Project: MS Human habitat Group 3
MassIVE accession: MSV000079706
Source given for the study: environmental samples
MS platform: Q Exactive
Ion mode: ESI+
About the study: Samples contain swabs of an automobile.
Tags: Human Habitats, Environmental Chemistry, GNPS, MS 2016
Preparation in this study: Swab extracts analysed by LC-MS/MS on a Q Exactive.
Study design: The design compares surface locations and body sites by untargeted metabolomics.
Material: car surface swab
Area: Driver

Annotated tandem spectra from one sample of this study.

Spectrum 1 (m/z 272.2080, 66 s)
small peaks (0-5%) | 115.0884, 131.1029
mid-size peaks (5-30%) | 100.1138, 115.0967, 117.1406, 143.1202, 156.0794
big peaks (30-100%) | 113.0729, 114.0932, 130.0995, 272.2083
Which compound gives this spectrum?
Not annotated.

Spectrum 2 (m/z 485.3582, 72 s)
small peaks (0-5%) | 81.0706, 185.1731, 303.2006
mid-size peaks (5-30%) | 84.0813 [C5H10N+], 103.0950, 123.1170 [C9H15+], 128.1072 [C7H14NO+], 202.1072 [C9H16NO4+], 302.1961 [C15H28NO5+], 385.2690 [C20H37N2O5+]
big peaks (30-100%) | 102.0918 [C5H12NO+], 184.1696 [C11H22NO+], 485.3583 [C26H49N2O6+ (precursor)]
Identity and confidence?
C26H49N2O6+; most likely C26H48N2O6 as [M+H]+. No structure assigned. Class: Piperidines. Confidence 0.97.
Ranked candidates for C26H48N2O6 [M+H]+: CC1(C)CC(OC(=O)CCC(=O)OC2CC(C)(C)N(CCO)C(C)(C)C2)CC(C)(C)N1CCO, p=49% | CCON1C(C)(C)CC(OC(=O)CCC(=O)OC2CC(C)(C)N(OCC)C(C)(C)C2)CC1(C)C, p=5% | other, p=46%

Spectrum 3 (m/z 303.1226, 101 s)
small peaks (0-5%) | 151.0409
mid-size peaks (5-30%) | 138.0631
big peaks (30-100%) | 137.0598 [C8H9O2+]
Identity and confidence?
C17H19O5+; most likely C17H18O5 as [M+H]+. No structure assigned. Confidence 0.98.

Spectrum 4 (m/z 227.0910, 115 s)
mid-size peaks (5-30%) | 93.0703 [C7H9+], 95.0859 [C7H11+], 107.0858 [C8H11+], 109.1015 [C8H13+], 110.0603, 133.1012, 135.0553, 135.0804, 139.0754 [C8H11O2+ (loss of C3H4O3)], 149.0960 [C10H13O+ (loss of CH2O4)], 166.0626 [C9H10O3+•], 167.1064, 168.0735, 181.0857 [C10H13O3+ (loss of CH2O2)], 195.0650 [C10H11O4+ (loss of CH4O)], 209.1536, 211.1322
big peaks (30-100%) | 95.0496 [C6H7O+], 99.0444 [C5H7O2+], 109.0650 [C7H9O+], 123.0806, 151.1116, 153.0909 [C9H13O2+ (loss of C2H2O3)], 167.0702 [C9H11O3+ (loss of C2H4O2)], 169.1222, 178.0624 [C10H10O3+•], 209.0808 [C11H13O4+ (loss of H2O)], 227.0900 [C11H15O5+ (precursor)]
Annotation?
Ion formula C11H15O5+; adduct and structure open. Confidence 0.99.

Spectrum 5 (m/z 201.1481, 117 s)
mid-size peaks (5-30%) | 79.0549 [C6H7+], 81.0704 [C6H9+], 85.0653 [C5H9O+], 95.0497 [C6H7O+], 98.0696, 99.0456, 100.0853, 105.0702 [C8H9+ (loss of C3H12O3)], 107.0859 [C8H11+ (loss of C3H10O3)], 109.1015 [C8H13+ (loss of C3H8O3)], 111.0807 [C7H11O+ (loss of C4H10O2)], 119.0872, 121.1013, 123.1171 [C9H15+ (loss of C2H6O3)], 137.0961 [C9H13O+ (loss of C2H8O2)], 137.1325 [C10H17+ (loss of CH2O2 + H2O)], 147.1168 [C11H15+ (loss of 3 H2O)], 153.1294, 155.1068 [C9H15O2+ (loss of C2H6O)], 165.1274 [C11H17O+ (loss of 2 H2O)], 183.1025, 184.1363
big peaks (30-100%) | 93.0704 [C7H9+], 95.0860 [C7H11+], 97.0652 [C6H9O+], 99.0808 [C6H11O+], 156.1383, 183.1406
Annotation?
C11H21O3+; most likely C11H20O3 as [M+H]+. No structure assigned. Confidence 0.99.

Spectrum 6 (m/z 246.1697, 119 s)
mid-size peaks (5-30%) | 87.0455, 95.0870, 98.0606, 101.0612, 107.0861 [C8H11+], 116.0722, 123.0806, 133.1031, 135.0805, 156.1387 [C9H18NO+ (loss of C3H6O3)], 167.1091, 193.1254
big peaks (30-100%) | 81.0705 [C6H9+], 86.0978, 95.0497 [C6H7O+], 99.0445 [C5H7O2+], 106.0866, 109.0651 [C7H9O+], 124.0871, 128.0707, 146.0831, 151.1138, 153.0910 [C9H13O2+ (loss of C3H11NO2)], 169.1224 [C10H17O2+ (loss of C2H7NO2)], 184.1333 [C10H18NO2+ (loss of C2H6O2)], 209.1170, 211.1329 [C12H19O3+ (loss of H2O + NH3)], 246.1694 [C12H24NO4+ (precursor)]
What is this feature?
Ion formula C12H24NO4+; adduct and structure open. Confidence 1.00.

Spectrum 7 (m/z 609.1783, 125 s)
small peaks (0-5%) | 83.8952, 92.9431, 102.0927, 123.0456, 127.0400 [C6H7O3+], 137.0245, 181.0516, 206.0522, 220.0366, 265.1477, 268.0914, 307.1200, 307.1538 [C17H23O5+], 565.1968
mid-size peaks (5-30%) | 205.0471 [C9H10NaO4+], 266.1506 [C15H22O4+•], 267.0837 [C11H16NaO6+], 365.0919 [C10H21O14+]
big peaks (30-100%) | 609.1782 [C26H34NaO15+ (precursor)]
Annotation?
C26H34NaO15+; most likely C26H34O15 as [M+Na]+. No structure assigned. Class: Tannins. Confidence 0.97.
Ranked candidates for C26H34O15 [M+Na]+: COc1cc(C(=O)OCC2OC(OC(CO)C(O)c3cc(OC)c(O)c(OC)c3)C(O)C(O)C2O)cc(OC)c1O, p=31% | COc1cc(C(=O)OCC2OC(Oc3c(OC)cc(C(O)C(O)CO)cc3OC)C(O)C(O)C2O)cc(OC)c1O (in silico), p=11% | other, p=58%

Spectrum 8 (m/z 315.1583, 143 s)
small peaks (0-5%) | 95.0496 [C6H7O+]
mid-size peaks (5-30%) | 81.0704 [C6H9+], 99.0444 [C5H7O2+], 102.0917, 107.0495 [C7H7O+], 123.0442 [C7H7O2+], 123.1170 [C9H15+], 131.0492 [C9H7O+], 133.0649 [C9H9O+], 137.0597 [C8H9O2+], 149.0596 [C9H9O2+], 151.0754 [C9H11O2+], 161.0960 [C11H13O+], 167.0704 [C9H11O3+], 175.0755 [C11H11O2+], 199.0756 [C13H11O2+], 212.0785, 226.0938, 237.0907 [C16H13O2+ (loss of C3H10O2)], 238.0949, 241.0855 [C15H13O3+ (loss of C4H10O)], 280.1410, 281.1408, 297.1479 [C19H21O3+ (loss of H2O)], 305.0963
big peaks (30-100%) | 211.0752 [C14H11O2+], 225.0909 [C15H13O2+ (loss of C4H10O2)], 279.1376 [C19H19O2+ (loss of 2 H2O)]
Annotation?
Ion formula C19H23O4+; adduct and structure open. Confidence 1.00.

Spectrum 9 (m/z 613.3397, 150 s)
small peaks (0-5%) | 102.0917, 137.0598 [C8H9O2+], 187.0750 [C12H11O2+], 221.0806 [C12H13O4+], 233.0807 [C13H13O4+], 235.0962 [C13H15O4+], 251.0914 [C13H15O5+], 263.0912 [C14H15O5+], 387.1430, 399.1448, 418.1574
mid-size peaks (5-30%) | 167.0701 [C9H11O3+], 181.0493 [C9H9O4+], 417.1537
big peaks (30-100%) | 613.3400 [C26H54NaO14+ (precursor)]
Annotation?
[M+Na]+ of C26H54O14: HO-PEG13-OH, OCCOCCOCCOCCOCCOCCOCCOCCOCCOCCOCCOCCOCCO. Class: Organooxygen compounds. Another ion of the same compound would help confirm this. Confidence 0.91.

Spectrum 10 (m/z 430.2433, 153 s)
small peaks (0-5%) | 85.0290 [C4H5O2+], 91.0548, 124.1203, 163.0601 [C6H11O5+], 181.0494, 190.1072 [C8H16NO4+], 256.1540 [C13H22NO4+]
mid-size peaks (5-30%) | 81.0704 [C6H9+], 84.0813 [C5H10N+], 99.0445 [C5H7O2+], 101.0237 [C4H5O3+], 102.0917 [C5H12NO+], 103.0393 [C4H7O3+], 127.0391 [C6H7O3+], 129.0548 [C6H9O3+], 145.0495 [C6H9O4+], 151.0389 [C8H7O3+], 173.0808 [C8H13O4+], 203.1105, 231.1418
big peaks (30-100%) | 123.1170 [C9H15+], 202.1072 [C9H16NO4+], 230.1385 [C11H20NO4+], 430.2431 [C21H36NO8+ (precursor)]
What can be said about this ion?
C21H36NO8+; most likely C21H35NO8 as [M+H]+. No structure assigned. Confidence 0.91.
Ranked candidates for C21H35NO8 [M+H]+: CCOC(=O)CCC(=O)OCCN1C(C)(C)CC(OC(=O)CCC(=O)O)CC1(C)C (in silico), p=20% | other, p=80%

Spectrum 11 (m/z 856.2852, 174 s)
small peaks (0-5%) | 81.0342, 152.0423, 155.0723, 169.0519, 295.0813 [C14H15O7+], 313.0909
mid-size peaks (5-30%) | 182.0530, 185.0807 [C9H13O4+], 199.0601 [C9H11O5+], 325.0912 [C15H17O8+], 343.1025 [C15H19O9+]
big peaks (30-100%) | 151.0390 [C8H7O3+], 181.0495 [C9H9O4+]
What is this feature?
C38H50NO21+; most likely C38H46O21 as [M+NH4]+. No structure assigned. Class: Tannins. Confidence 0.98.
Ranked candidates for C38H46O21 [M+NH4]+: COc1cc(C(=O)OCC2OC(Oc3cc(OC)c(OC)c(OC)c3)C(O)C(O)C2O)ccc1OC1OC(COC(=O)c2cc(OC)c(O)c(OC)c2)C(O)C(O)C1O (in silico), p=11% | other, p=89%

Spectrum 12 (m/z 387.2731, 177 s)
mid-size peaks (5-30%) | 178.1201 [C9H17NNaO+], 181.0494, 206.1344
big peaks (30-100%) | 205.1311 [C10H18N2NaO+]
What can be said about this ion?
Ion formula C20H36N4NaO2+; adduct and structure open. Confidence 0.98.

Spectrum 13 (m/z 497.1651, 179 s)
small peaks (0-5%) | 81.0340, 89.0602 [C4H9O2+], 103.0393, 125.0598 [C7H9O2+], 275.0910, 313.0916
mid-size peaks (5-30%) | 152.0423, 153.0545 [C8H9O3+], 169.0495 [C8H9O4+], 185.0807 [C9H13O4+], 295.0808 [C14H15O7+]
big peaks (30-100%) | 151.0390 [C8H7O3+]
Annotation?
Ion formula C23H29O12+; adduct and structure open. Class: Tannins. Confidence 1.00.

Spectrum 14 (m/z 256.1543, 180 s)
big peaks (30-100%) | 81.0705 [C6H9+], 85.0653 [C5H9O+], 93.0704 [C7H9+], 95.0497 [C6H7O+], 95.0860 [C7H11+], 97.0652 [C6H9O+], 99.0445 [C5H7O2+], 101.0603 [C5H9O2+], 102.0917, 105.0703 [C8H9+], 107.0858 [C8H11+], 109.0652 [C7H9O+], 109.1015 [C8H13+], 111.0444 [C6H7O2+], 111.0807 [C7H11O+], 119.0857 [C9H11+], 121.1016, 123.0808, 123.1169 [C9H15+], 125.0961, 133.1013 [C10H13+], 151.1118 [C10H15O+], 153.0909 [C9H13O2+], 179.1064 [C11H15O2+ (loss of C2H7NO2)], 193.1246, 193.1412, 221.1174 [C13H17O3+ (loss of H2O + NH3)], 239.1275 [C13H19O4+ (loss of NH3)]
Which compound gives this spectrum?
Ion formula C13H22NO4+; adduct and structure open. Confidence 0.96.

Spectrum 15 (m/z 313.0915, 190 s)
small peaks (0-5%) | 81.0341, 81.0705, 85.0290 [C4H5O2+], 95.0860, 109.0664, 111.0444 [C6H7O2+], 149.0598 [C9H9O2+], 189.1148, 295.0815
mid-size peaks (5-30%) | 125.0599 [C7H9O2+], 125.0977, 152.0424, 169.0496 [C8H9O4+], 267.1707, 269.0728, 287.0835
big peaks (30-100%) | 151.0391 [C8H7O3+]
Annotation?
Ion formula C14H17O8+; adduct and structure open. Confidence 0.98.

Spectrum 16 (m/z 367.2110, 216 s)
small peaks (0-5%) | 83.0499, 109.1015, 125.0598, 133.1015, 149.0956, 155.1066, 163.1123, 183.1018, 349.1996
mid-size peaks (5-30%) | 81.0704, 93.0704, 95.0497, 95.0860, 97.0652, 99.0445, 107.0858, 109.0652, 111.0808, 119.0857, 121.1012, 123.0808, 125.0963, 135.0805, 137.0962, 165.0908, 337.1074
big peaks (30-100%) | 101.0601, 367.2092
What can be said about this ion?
Not annotated.

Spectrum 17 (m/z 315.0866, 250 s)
small peaks (0-5%) | 81.0705 [C6H9+], 83.0871, 95.0859, 97.0663, 99.0820, 102.0929, 105.0339 [C7H5O+], 107.0508, 107.0871, 109.0662, 109.1028, 111.0807, 121.1029, 123.0821, 123.1185, 125.0963, 135.0821, 255.0648 [C15H11O4+ (loss of C2H4O2)], 282.0243, 283.1007, 301.0654
mid-size peaks (5-30%) | 93.0703 [C7H9+], 149.0597 [C9H9O2+], 254.0570 [C15H10O4+•], 282.0521 [C16H10O5+•], 283.0607 [C16H11O5+ (loss of CH4O)], 300.0624 [C16H12O6+•]
big peaks (30-100%) | 315.0859 [C17H15O6+ (precursor)]
Annotation?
C17H15O6+; most likely C17H14O6 as [M+H]+. No structure assigned. Confidence 0.97.

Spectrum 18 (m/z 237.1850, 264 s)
mid-size peaks (5-30%) | 93.0713, 95.0496 [C6H7O+], 95.0860 [C7H11+], 99.0808 [C6H11O+], 101.0236, 105.0338 [C7H5O+], 105.0714, 119.0857 [C9H11+], 121.1028, 123.0806, 123.1171 [C9H15+], 125.0962, 143.1068 [C8H15O2+ (loss of C7H10)], 145.1030, 152.1151, 163.0753, 219.1745 [C15H23O+ (loss of H2O)], 220.1488, 221.1533 [C14H21O2+ (loss of CH4)], 237.1846 [C15H25O2+ (precursor)]
big peaks (30-100%) | 81.0704 [C6H9+], 107.0858 [C8H11+], 109.0651 [C7H9O+], 109.1015 [C8H13+], 127.1118 [C8H15O+], 133.1012 [C10H13+], 151.1117 [C10H15O+ (loss of C5H10O)], 155.1067 [C9H15O2+ (loss of C6H10)]
Annotation?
Ion formula C15H25O2+; adduct and structure open. Confidence 1.00.

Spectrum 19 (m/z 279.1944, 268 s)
mid-size peaks (5-30%) | 111.0808 [C7H11O+], 133.1011 [C10H13+], 135.0808, 135.1171 [C10H15+], 137.0962 [C9H13O+], 153.0907, 233.1358, 263.1684
big peaks (30-100%) | 81.0705 [C6H9+], 91.0548 [C7H7+], 93.0703 [C7H9+], 95.0496 [C6H7O+], 95.0859 [C7H11+], 99.0445, 99.0819, 105.0702 [C8H9+], 107.0859 [C8H11+], 109.0663, 109.1014 [C8H13+], 117.0702 [C9H9+], 119.0858 [C9H11+], 121.1013, 123.0805, 123.1168 [C9H15+], 149.0252, 151.1117 [C10H15O+], 163.1138, 261.1889
Which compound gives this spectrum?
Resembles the [M+H-H2O]+ spectrum of FA 18:3;O2 (m/z 293.2111); the precursor differs by -CH2. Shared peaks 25, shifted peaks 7. Ion formula C17H27O3+. Treat the relationship as a lead only.

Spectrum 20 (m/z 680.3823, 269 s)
mid-size peaks (5-30%) | 83.0870, 93.0704 [C7H9+], 95.0870, 107.0871, 109.1016 [C8H13+], 121.1029, 131.0854 [C10H11+], 133.0860 [C6H13O3+], 149.0982, 153.0909 [C9H13O2+], 167.1090, 171.1017 [C9H15O3+], 184.0759 [C12H10NO+], 185.1169 [C10H17O3+], 228.1314, 245.1422 [C15H19NO2+•], 397.2208, 429.2469, 457.2428 [C23H37O9+], 627.3357, 645.3497 [C32H53O13+ (loss of H2O + NH3)]
big peaks (30-100%) | 89.0602 [C4H9O2+], 97.1016 [C7H13+], 125.0962, 189.1121 [C9H17O4+], 227.1275 [C12H19O4+], 415.2330 [C21H35O8+], 475.2534 [C23H39O10+]
Annotation?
Ion formula C32H58NO14+; adduct and structure open. Confidence 0.97.

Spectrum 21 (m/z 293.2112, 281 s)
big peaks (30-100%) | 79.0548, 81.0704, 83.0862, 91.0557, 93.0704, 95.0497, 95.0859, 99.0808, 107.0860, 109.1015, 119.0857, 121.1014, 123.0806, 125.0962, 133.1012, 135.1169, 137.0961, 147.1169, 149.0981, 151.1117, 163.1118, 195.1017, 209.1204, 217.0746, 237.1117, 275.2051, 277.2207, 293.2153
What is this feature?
Unknown.

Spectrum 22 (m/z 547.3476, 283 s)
mid-size peaks (5-30%) | 79.0548 [C6H7+], 81.0704 [C6H9+], 83.0860 [C6H11+], 107.0858 [C8H11+], 126.0995, 135.0804, 143.1066 [C8H15O2+], 153.0909 [C9H13O2+], 171.1015 [C9H15O3+], 190.1153, 199.1329 [C11H19O3+], 217.1432 [C11H21O4+], 227.1275 [C12H19O4+], 245.1380 [C12H21O5+], 267.1952 [C16H27O3+], 359.2426 [C19H35O6+], 360.2462, 369.2268 [C20H33O6+], 370.2299, 388.2407, 511.3263 [C28H47O8+ (loss of 2 H2O)], 529.3372 [C28H49O9+ (loss of H2O)], 530.3414
big peaks (30-100%) | 97.1016 [C7H13+], 125.0962, 189.1120 [C9H17O4+], 387.2372 [C20H35O7+], 547.3467 [C28H51O10+ (precursor)]
Annotation?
C28H51O10+; most likely C28H50O10 as [M+H]+. No structure assigned. Confidence 0.85.
